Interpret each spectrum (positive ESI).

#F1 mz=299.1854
(81.0705, 0.08) [C6H9+] (95.0860, 0.06) [C7H11+] (107.0859, 0.13) [C8H11+] (111.0444, 0.11) [C6H7O2+] (125.0600, 0.06) [C7H9O2+] (137.0598, 1.00) [C8H9O2+] (175.1482, 0.07) [C13H19+] (185.1325, 0.11) [C14H17+] (203.1432, 0.14) [C14H19O+ loss of C2H8O4] (213.1274, 0.10) [C15H17O+ loss of CH10O4] (221.1536, 0.08) [C14H21O2+ loss of C2H6O3] (231.1381, 0.07) [C15H19O2+ loss of CH8O3] (249.1485, 0.49) [C15H21O3+ loss of CH6O2] (267.1592, 0.75) [C15H23O4+ loss of CH4O]
Result: Likely formula C16H26O5 ([M+H]+, ion C16H27O5+). Elutes at 9.1 min.
Structure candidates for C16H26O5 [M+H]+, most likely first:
- 9-(2-methoxy-3,4-dimethyl-5-oxofuran-2-yl)nonanoic acid, COC1(CCCCCCCCC(=O)O)OC(=O)C(C)=C1C (in silico) (0.13)
- not listed (0.87)

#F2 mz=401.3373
(86.0606, 0.03) [C4H8NO+] (88.0763, 0.03) [C4H10NO+] (95.0861, 0.03) [C7H11+] (112.0761, 0.05) [C6H10NO+] (113.0713, 0.24) [C5H9N2O+] (114.0553, 0.61) [C5H8NO2+] (116.0710, 0.43) [C5H10NO2+] (131.0816, 0.08) [C5H11N2O2+] (158.0813, 0.18) [C7H12NO3+] (324.2533, 0.12) [C19H34NO3+ loss of C3H11NO] (342.2640, 0.27) [C19H36NO4+ loss of C3H9N] (383.2191, 0.08) (383.2903, 0.06) (401.3375, 1.00) [precursor]
Result: Ion formula C22H45N2O4+; adduct and structure open. Elutes at 8.7 min.

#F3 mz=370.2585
(79.0549, 0.52) [C6H7+] (91.0548, 0.97) [C7H7+] (93.0704, 0.56) [C7H9+] (105.0703, 0.55) [C8H9+] (117.0702, 1.00) [C9H9+] (119.0858, 0.75) [C9H11+] (129.0701, 0.50) [C10H9+] (131.0857, 0.86) [C10H11+] (133.1013, 0.84) [C10H13+] (143.0857, 0.51) [C11H11+] (145.1013, 0.52) [C11H13+] (157.1012, 0.56) [C12H13+] (161.0962, 0.69) [C11H13O+] (183.1170, 0.57) [C14H15+]
Result: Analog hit: 7-hydroxy-1,4a-dimethyl-9-oxo-7-propan-2-yl-2,3,4,4b,5,6,10,10a-octahydrophenanthrene-1-carboxylic acid | CC(C)C1(O)C=C2C(=O)CC3C(C)(C(=O)O)CCCC3(C)C2CC1 | [M+NH4]+ | delta +18.0106 | +H2O. (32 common, 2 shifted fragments) Ion formula C20H36NO5+. Treat the relationship as a lead only. Elutes at 7.7 min.

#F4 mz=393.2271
(91.0547, 0.61) [C7H7+] (93.0704, 0.66) [C7H9+] (105.0703, 0.64) [C8H9+] (119.0857, 0.77) [C9H11+] (131.0856, 0.70) [C10H11+] (133.1013, 0.72) [C10H13+] (145.1012, 0.79) [C11H13+] (147.1168, 0.68) [C11H15+] (157.1011, 0.55) [C12H13+] (171.1167, 0.64) [C13H15+] (213.1637, 0.87) [C16H21+] (229.1587, 0.66) [C16H21O+] (231.1744, 0.90) [C16H23O+] (393.2258, 1.00) [precursor]
Result: Ion formula C22H33O6+; adduct and structure open. Elutes at 8.9 min.

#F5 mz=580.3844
(144.1019, 0.08) [C7H14NO2+] (162.1125, 0.03) (236.1493, 1.00) [C10H22NO5+] (526.3527, 0.10) [C32H48NO5+ loss of 3 H2O] (544.3633, 0.36) [C32H50NO6+ loss of 2 H2O] (562.3738, 0.19) [C32H52NO7+ loss of H2O]
Result: Ion formula C32H54NO8+; adduct and structure open. Elutes at 8.0 min.

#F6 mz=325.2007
(79.0548, 0.23) [C6H7+] (81.0705, 0.24) [C6H9+] (91.0548, 0.34) [C7H7+] (93.0704, 1.00) [C7H9+] (95.0497, 0.24) [C6H7O+] (95.0860, 0.30) [C7H11+] (105.0703, 0.22) [C8H9+] (107.0859, 0.23) [C8H11+] (111.0808, 0.20) [C7H11O+] (119.0858, 0.22) [C9H11+] (121.0651, 0.49) [C8H9O+] (121.1014, 0.19) [C9H13+] (131.0857, 0.20) [C10H11+] (289.1794, 0.26) [C18H25O3+ loss of 2 H2O]
Result: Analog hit: FA 18:2;O3 | [M+H-H2O]+ | delta +13.9793 | +O -H2. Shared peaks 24, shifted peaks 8. Ion formula C18H29O5+. The link is tentative. Elutes at 8.1 min.

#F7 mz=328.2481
(79.0548, 0.18) [C6H7+] (81.0705, 0.13) [C6H9+] (83.0861, 0.17) [C6H11+] (97.1016, 0.62) [C7H13+] (105.0702, 0.15) [C8H9+] (107.0859, 0.94) [C8H11+] (125.0962, 0.78) [C8H13O+] (133.1012, 0.16) [C10H13+] (145.1011, 0.13) [C11H13+] (147.1168, 0.16) [C11H15+] (171.1017, 0.33) [C9H15O3+] (189.1121, 0.77) [C9H17O4+] (257.1897, 0.14) [C18H25O+ loss of H9NO3] (275.2005, 1.00) [C18H27O2+ loss of 2 H2O + NH3]
Result: Ion formula C18H34NO4+; adduct and structure open. Elutes at 8.8 min.

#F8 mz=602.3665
(497.2889, 0.05) (499.3032, 0.18) [C28H44NaO6+] (515.2983, 1.00) [C28H44NaO7+ loss of C4H9NO] (525.2832, 0.13) (543.2934, 0.18) [C29H44NaO8+ loss of C3H9N] (602.3673, 0.37) [precursor]
Result: Ion formula C32H53NNaO8+; adduct and structure open. Another ion of the same compound would help confirm this. Elutes at 8.0 min.

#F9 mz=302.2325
(79.0549, 0.19) [C6H7+] (81.0705, 1.00) [C6H9+] (83.0862, 0.16) [C6H11+] (93.0704, 0.20) [C7H9+] (95.0497, 0.16) [C6H7O+] (95.0860, 0.16) [C7H11+] (119.0858, 0.23) [C9H11+] (127.0755, 0.37) [C7H11O2+] (133.1013, 0.22) [C10H13+] (145.0860, 0.31) [C7H13O3+] (147.1169, 0.17) [C11H15+] (151.1118, 0.16) [C10H15O+] (165.0911, 0.15) [C10H13O2+] (249.1849, 0.20) [C16H25O2+ loss of 2 H2O + NH3]
Result: Ion formula C16H32NO4+; adduct and structure open. Elutes at 8.7 min.

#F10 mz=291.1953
(79.0548, 0.35) [C6H7+] (81.0705, 0.53) [C6H9+] (91.0547, 0.31) [C7H7+] (105.0702, 0.32) [C8H9+] (107.0858, 0.29) [C8H11+] (109.0651, 0.32) [C7H9O+] (117.0701, 0.36) [C9H9+] (119.0857, 0.66) [C9H11+] (131.0856, 0.45) [C10H11+] (135.0804, 0.59) [C9H11O+] (145.1012, 0.55) [C11H13+] (147.0804, 0.55) [C10H11O+] (273.1847, 0.92) [C18H25O2+ loss of H2O] (291.1953, 1.00) [precursor]
Result: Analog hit: FA 18:2;O3 | [M+H-2H2O]+ | delta -2.0157 | -H2. (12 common, 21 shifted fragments) Ion formula C18H27O3+. The link is tentative. Elutes at 8.4 min.

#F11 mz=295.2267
(81.0713, 0.46) (93.0704, 0.47) [C7H9+] (95.0860, 0.39) [C7H11+] (97.1016, 0.36) [C7H13+] (99.0809, 0.34) [C6H11O+] (107.0859, 0.38) [C8H11+] (109.1015, 0.27) [C8H13+] (121.1014, 0.27) [C9H13+] (125.0962, 0.31) [C8H13O+] (133.1013, 0.27) [C10H13+] (135.1169, 0.27) [C10H15+] (151.1117, 0.51) [C10H15O+] (277.2162, 1.00) [C18H29O2+ loss of H2O] (295.2264, 0.32) [precursor]
Result: Ion formula C18H31O3+; adduct and structure open. Elutes at 7.5 min.

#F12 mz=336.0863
(136.0758, 0.05) (137.0597, 0.05) (148.0759, 0.03) (156.0445, 0.06) [C10H6NO+] (174.0550, 0.03) (184.0394, 0.07) [C11H6NO2+] (202.0498, 0.12) [C11H8NO3+] (220.0757, 0.08) [C15H10NO+] (248.0706, 1.00) [C16H10NO2+ loss of C3H4O3] (249.0784, 0.06) (276.0656, 0.67) [C17H10NO3+ loss of C2H4O2] (300.1958, 0.13) (318.2066, 0.22) (336.0872, 0.07) [precursor]
Result: Ion formula C19H14NO5+; adduct and structure open. Elutes at 8.3 min.

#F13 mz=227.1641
(79.0549, 0.25) [C6H7+] (81.0705, 1.00) [C6H9+] (91.0548, 0.16) [C7H7+] (93.0704, 0.54) [C7H9+] (95.0860, 0.52) [C7H11+] (97.0653, 0.14) [C6H9O+] (107.0859, 0.21) [C8H11+] (117.0701, 0.16) [C9H9+] (131.0857, 0.21) [C10H11+ loss of C3H12O3] (133.1013, 0.22) [C10H13+ loss of C3H10O3] (135.1169, 0.55) [C10H15+ loss of C3H8O3] (149.1325, 0.27) [C11H17+ loss of C2H6O3] (159.1169, 0.41) [C12H15+ loss of CH8O3] (177.1275, 0.15) [C12H17O+ loss of CH6O2]
Result: Ion formula C13H23O3+; adduct and structure open. Elutes at 8.7 min.

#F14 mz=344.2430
(79.0548, 0.44) [C6H7+] (81.0341, 0.34) [C5H5O+] (81.0705, 0.71) [C6H9+] (91.0548, 0.33) [C7H7+] (93.0704, 0.51) [C7H9+] (95.0496, 0.39) [C6H7O+] (95.0861, 0.41) [C7H11+] (97.0653, 1.00) [C6H9O+] (107.0859, 0.35) [C8H11+] (109.0652, 0.41) [C7H9O+] (119.0858, 0.33) [C9H11+] (121.1014, 0.39) [C9H13+] (131.0857, 0.32) [C10H11+] (133.1013, 0.35) [C10H13+]
Result: Likely formula C18H30O5 ([M+NH4]+, ion C18H34NO5+). Elutes at 7.9 min.

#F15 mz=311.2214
(81.0705, 0.26) [C6H9+] (83.0862, 0.22) [C6H11+] (93.0704, 0.22) [C7H9+] (95.0497, 0.23) [C6H7O+] (95.0861, 0.27) [C7H11+] (97.1017, 0.23) [C7H13+] (99.0809, 0.20) [C6H11O+] (107.0860, 0.24) [C8H11+] (109.1016, 0.22) [C8H13+] (125.0963, 0.28) [C8H13O+] (163.1118, 0.28) [C11H15O+] (252.2325, 0.24) (275.2007, 0.39) [C18H27O2+ loss of 2 H2O] (293.2110, 1.00) [C18H29O3+ loss of H2O]
Result: Ion formula C18H31O4+; adduct and structure open. Elutes at 8.1 min.

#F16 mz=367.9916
(79.0549, 0.03) (91.0548, 0.03) (105.0702, 0.03) (150.0776, 0.07) (168.0444, 0.09) [C11H6NO+] (198.9390, 0.03) [C7H4BrO2+] (233.0836, 0.12) [C16H11NO+•] (260.0707, 0.04) [C17H10NO2+] (261.0785, 0.16) [C17H11NO2+•] (288.0654, 0.04) [C18H10NO3+ loss of HBr] (289.0734, 0.05) [C18H11NO3+•] (339.9966, 0.04) [C17H11BrNO2+ loss of CO] (349.9811, 0.04) [C18H9BrNO2+ loss of H2O] (367.9918, 1.00) [precursor]
Result: Likely formula C18H10BrNO3 ([M+H]+, ion C18H11BrNO3+). Elutes at 8.6 min.
Structure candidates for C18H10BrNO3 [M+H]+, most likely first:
- 3-[(6-bromo-4-oxochromen-3-yl)methylidene]-1H-indol-2-one, O=C1Nc2ccccc2C1=Cc1coc2ccc(Br)cc2c1=O (0.23)
- 5-bromo-2-(3-hydroxyquinolin-2-yl)indene-1,3-dione, O=C1c2ccc(Br)cc2C(=O)C1c1nc2ccccc2cc1O (0.12)
- C.I. Disperse Yellow 64, O=C1c2ccccc2C(=O)C1c1nc2ccccc2c(Br)c1O (0.03)
- not listed (0.62)

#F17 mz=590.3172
(85.0289, 1.00) [C4H5O2+] (97.0288, 0.29) [C5H5O2+] (127.0391, 0.85) [C6H7O3+] (131.0856, 0.27) [C10H11+] (133.1012, 0.30) [C10H13+] (145.0495, 0.36) [C6H9O4+] (145.1011, 0.29) [C11H13+] (147.1167, 0.36) [C11H15+] (157.1011, 0.27) [C12H13+] (171.1167, 0.32) [C13H15+] (189.1636, 0.28) [C14H21+] (213.1636, 0.59) [C16H21+] (229.1586, 0.27) [C16H21O+] (231.1742, 0.64) [C16H23O+]
Result: Likely formula C28H44O12 ([M+NH4]+, ion C28H48NO12+). Elutes at 9.0 min.

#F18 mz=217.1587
(79.0549, 0.20) [C6H7+] (81.0705, 0.14) [C6H9+] (91.0548, 0.54) [C7H7+] (93.0704, 0.25) [C7H9+] (105.0703, 0.53) [C8H9+] (117.0702, 0.45) [C9H9+] (119.0858, 0.45) [C9H11+ loss of C6H10O] (129.0701, 0.27) [C10H9+ loss of C5H12O] (131.0857, 0.36) [C10H11+ loss of C5H10O] (133.1013, 0.20) [C10H13+ loss of C5H8O] (143.0856, 0.22) [C11H11+ loss of C4H10O] (157.1012, 0.20) [C12H13+ loss of C3H8O] (199.1483, 0.27) [C15H19+ loss of H2O] (217.1588, 1.00) [precursor]
Result: Ion formula C15H21O+; adduct and structure open. Elutes at 8.6 min.

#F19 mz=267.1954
(79.0549, 0.48) [C6H7+] (81.0341, 1.00) [C5H5O+] (81.0705, 0.83) [C6H9+] (83.0862, 0.40) [C6H11+] (91.0547, 0.42) [C7H7+] (93.0704, 0.62) [C7H9+] (95.0496, 0.51) [C6H7O+] (95.0860, 0.51) [C7H11+] (119.0857, 0.54) [C9H11+] (121.1014, 0.39) [C9H13+] (133.1013, 0.56) [C10H13+] (147.1169, 0.46) [C11H15+] (249.1853, 0.56) [C16H25O2+ loss of H2O] (267.1958, 0.64) [precursor]
Result: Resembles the [M+H-2H2O]+ spectrum of FA 18:2;O3 (m/z 293.2111); the precursor differs by -C2H2. 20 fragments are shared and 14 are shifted. That gives C16H27O3+. The link is tentative. Elutes at 8.7 min.

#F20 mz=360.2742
(79.0549, 0.55) [C6H7+] (81.0705, 0.52) [C6H9+] (93.0704, 0.77) [C7H9+] (95.0860, 0.45) [C7H11+] (107.0859, 0.57) [C8H11+] (109.1015, 0.42) [C8H13+] (121.1014, 0.74) [C9H13+] (125.0963, 0.35) [C8H13O+] (133.1013, 0.36) [C10H13+] (155.1067, 0.46) [C9H15O2+] (173.1176, 0.68) [C9H17O3+] (195.1380, 0.38) [C12H19O2+] (227.1642, 0.60) [C13H23O3+] (275.2006, 1.00) [C18H27O2+ loss of CH11NO3]
Result: Likely formula C19H34O5 ([M+NH4]+, ion C19H38NO5+). Elutes at 8.1 min.

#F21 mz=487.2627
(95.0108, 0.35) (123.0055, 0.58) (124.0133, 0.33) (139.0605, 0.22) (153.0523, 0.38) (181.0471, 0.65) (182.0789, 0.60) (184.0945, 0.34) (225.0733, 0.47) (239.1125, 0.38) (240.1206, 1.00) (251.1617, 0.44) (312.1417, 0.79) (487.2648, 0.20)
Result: No confident match or formula. Elutes at 8.0 min.

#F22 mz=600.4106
(144.1021, 0.07) [C7H14NO2+] (162.1124, 0.03) (236.1494, 1.00) [C10H22NO5+] (424.2706, 0.03) (442.2805, 0.11) [C23H40NO7+] (464.2997, 0.03) (482.3117, 0.08) [C26H44NO7+] (497.2885, 0.03) (513.2826, 0.22) (546.3788, 0.11) [C32H52NO6+ loss of 3 H2O] (564.3896, 0.24) [C32H54NO7+ loss of 2 H2O] (582.4001, 0.16) [C32H56NO8+ loss of H2O] (600.4149, 0.03) [precursor]
Result: Tentative composition C32H58NO9+. Elutes at 7.5 min.

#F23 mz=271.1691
(81.0704, 0.05) [C6H9+] (117.0700, 0.07) [C9H9+] (119.0858, 0.05) [C9H11+] (135.0804, 0.09) [C9H11O+] (143.0855, 0.05) [C11H11+] (145.0649, 0.05) [C10H9O+] (145.1011, 0.05) [C11H13+] (157.1012, 0.05) [C12H13+] (159.0805, 1.00) [C11H11O+] (169.1011, 0.05) [C13H13+] (173.0961, 0.11) [C12H13O+ loss of C6H10O] (185.0962, 0.08) [C13H13O+ loss of C5H10O] (253.1585, 0.12) [C18H21O+ loss of H2O] (271.1691, 0.49) [precursor]
Result: Ion formula C18H23O2+; adduct and structure open. Elutes at 7.6 min.

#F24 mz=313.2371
(81.0705, 0.23) [C6H9+] (93.0704, 0.21) [C7H9+] (95.0860, 0.21) [C7H11+] (97.1016, 0.17) [C7H13+] (99.0809, 0.28) [C6H11O+] (107.0859, 0.19) [C8H11+] (109.1016, 0.20) [C8H13+] (135.1169, 0.21) [C10H15+] (141.1274, 0.75) (161.1325, 0.16) [C12H17+] (163.1118, 0.19) [C11H15O+] (169.1223, 0.29) (277.2163, 0.77) [C18H29O2+ loss of 2 H2O] (295.2268, 1.00) [C18H31O3+ loss of H2O]
Result: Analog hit: FA 18:2;O3 | [M+H-H2O]+ | delta +2.0157 | +H2. 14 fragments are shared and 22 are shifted. Ion formula C18H33O4+. The scaffold is a hypothesis. Elutes at 8.4 min.

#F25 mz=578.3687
(91.0549, 0.03) (144.1020, 0.10) [C7H14NO2+] (162.1126, 0.05) [C7H16NO3+] (236.1493, 1.00) [C10H22NO5+] (290.0817, 0.06) [C18H12NO3+] (464.3001, 0.03) (524.3371, 0.12) [C32H46NO5+ loss of 3 H2O] (542.3478, 0.44) [C32H48NO6+ loss of 2 H2O] (560.3584, 0.27) [C32H50NO7+ loss of H2O]
Result: Ion formula C32H52NO8+; adduct and structure open. Elutes at 7.7 min.

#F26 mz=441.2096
(81.0704, 0.04) [C6H9+] (93.0703, 0.04) [C7H9+] (95.0860, 0.04) [C7H11+] (107.0860, 0.03) [C8H11+] (131.0857, 0.03) [C10H11+] (141.0523, 0.04) [C5H10NaO3+] (223.0941, 0.31) [C10H16NaO4+] (241.1046, 0.41) [C10H18NaO5+] (261.2217, 0.03) [C18H29O+] (323.1464, 0.27) [C15H24NaO6+] (341.1572, 0.29) [C15H26NaO7+] (369.2422, 0.03) (387.2530, 0.03) (441.2095, 1.00) [precursor]
Result: Likely formula C20H34O9 ([M+Na]+, ion C20H34NaO9+). Elutes at 8.9 min.

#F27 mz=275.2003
(81.0705, 0.08) [C6H9+] (91.0547, 0.19) [C7H7+] (93.0704, 0.07) [C7H9+] (95.0860, 0.07) [C7H11+] (105.0703, 0.35) [C8H9+] (107.0859, 0.09) [C8H11+] (119.0858, 0.27) [C9H11+] (131.0856, 0.09) [C10H11+] (133.1013, 0.38) [C10H13+] (145.1012, 0.18) [C11H13+] (147.1168, 0.33) [C11H15+] (159.1168, 0.12) [C12H15+] (257.1898, 0.11) [C18H25O+ loss of H2O] (275.2005, 1.00) [precursor]
Result: Ion formula C18H27O2+; adduct and structure open. Elutes at 8.2 min.

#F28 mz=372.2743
(91.0548, 0.66) [C7H7+] (93.0704, 0.30) [C7H9+] (105.0702, 0.36) [C8H9+] (117.0702, 1.00) [C9H9+] (119.0858, 0.41) [C9H11+] (131.0856, 0.50) [C10H11+] (133.1013, 0.86) [C10H13+] (143.0857, 0.30) [C11H11+] (145.1013, 0.30) [C11H13+] (161.0962, 0.71) [C11H13O+] (201.1273, 0.29) [C14H17O+] (301.2163, 0.40) [C20H29O2+ loss of H9NO3] (331.1574, 0.45) (349.1685, 0.36)
Result: Likely formula C20H34O5 ([M+NH4]+, ion C20H38NO5+). Likely class: Fatty Acyls. Elutes at 8.1 min.
Structure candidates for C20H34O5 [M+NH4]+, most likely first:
- 13,14-dihydro-15-keto-PGF2alpha (LMFA03010027), CCCCCC(=O)CCC1C(O)CC(O)C1CC=CCCCC(=O)O (0.35)
- not listed (0.65)

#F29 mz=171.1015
(79.0548, 0.23) [C6H7+ loss of C3H8O3] (81.0705, 0.22) [C6H9+ loss of C3H6O3] (83.0497, 0.06) [C5H7O+ loss of C4H8O2] (83.0861, 0.55) [C6H11+ loss of C3H4O3] (88.9531, 0.05) (91.0547, 0.03) (93.0704, 0.06) [C7H9+ loss of C2H6O3] (97.1016, 1.00) [C7H13+ loss of C2H2O3] (107.0859, 0.26) [C8H11+ loss of CH2O2 + H2O] (111.0807, 0.03) (125.0963, 0.27) [C8H13O+ loss of CH2O2] (129.0700, 0.04) (135.0805, 0.03) (143.0856, 0.03)
Result: Ion formula C9H15O3+; adduct and structure open. Elutes at 8.7 min.

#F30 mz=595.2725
(185.0421, 0.12) [C6H10NaO5+] (203.0527, 0.17) [C6H12NaO6+] (433.2199, 1.00) [C22H34NaO7+] (595.2726, 0.80) [precursor]
Result: Likely formula C28H44O12 ([M+Na]+, ion C28H44NaO12+). Elutes at 9.0 min.

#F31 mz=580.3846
(144.1020, 0.09) [C7H14NO2+] (162.1125, 0.03) (236.1492, 1.00) [C10H22NO5+] (422.2534, 0.04) (440.2646, 0.07) [C23H38NO7+] (482.3112, 0.03) (526.3516, 0.02) (544.3630, 0.10) [C32H50NO6+ loss of 2 H2O] (562.3735, 0.18) [C32H52NO7+ loss of H2O] (580.3860, 0.09) [precursor]
Result: Ion formula C32H54NO8+; adduct and structure open. Elutes at 9.0 min.

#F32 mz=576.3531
(87.0447, 0.02) (144.1019, 0.09) [C7H14NO2+] (162.1126, 0.04) (236.1492, 1.00) [C10H22NO5+] (377.3638, 0.02) (480.2956, 0.03) (540.3320, 0.17) [C32H46NO6+ loss of 2 H2O] (558.3425, 0.50) [C32H48NO7+ loss of H2O] (576.3589, 0.03) [precursor]
Result: Tentative composition C32H50NO8+. Elutes at 7.9 min.

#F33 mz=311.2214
(79.0549, 0.33) [C6H7+] (81.0705, 0.54) [C6H9+] (93.0704, 0.33) [C7H9+] (95.0860, 0.31) [C7H11+] (97.0653, 0.25) [C6H9O+] (97.1016, 0.35) [C7H13+] (105.0703, 0.24) [C8H9+] (107.0859, 0.80) [C8H11+] (119.0857, 0.22) [C9H11+] (125.0963, 0.74) [C8H13O+] (133.1014, 0.22) [C10H13+] (189.1123, 0.22) [C9H17O4+] (275.2006, 1.00) [C18H27O2+ loss of 2 H2O] (293.2111, 0.57) [C18H29O3+ loss of H2O]
Result: Formula only (level 4): ion C18H31O4+; adduct uncertain. Elutes at 7.7 min.

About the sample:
Source given for the study: environmental samples
Mass spectrometer: Q Exactive
Preparation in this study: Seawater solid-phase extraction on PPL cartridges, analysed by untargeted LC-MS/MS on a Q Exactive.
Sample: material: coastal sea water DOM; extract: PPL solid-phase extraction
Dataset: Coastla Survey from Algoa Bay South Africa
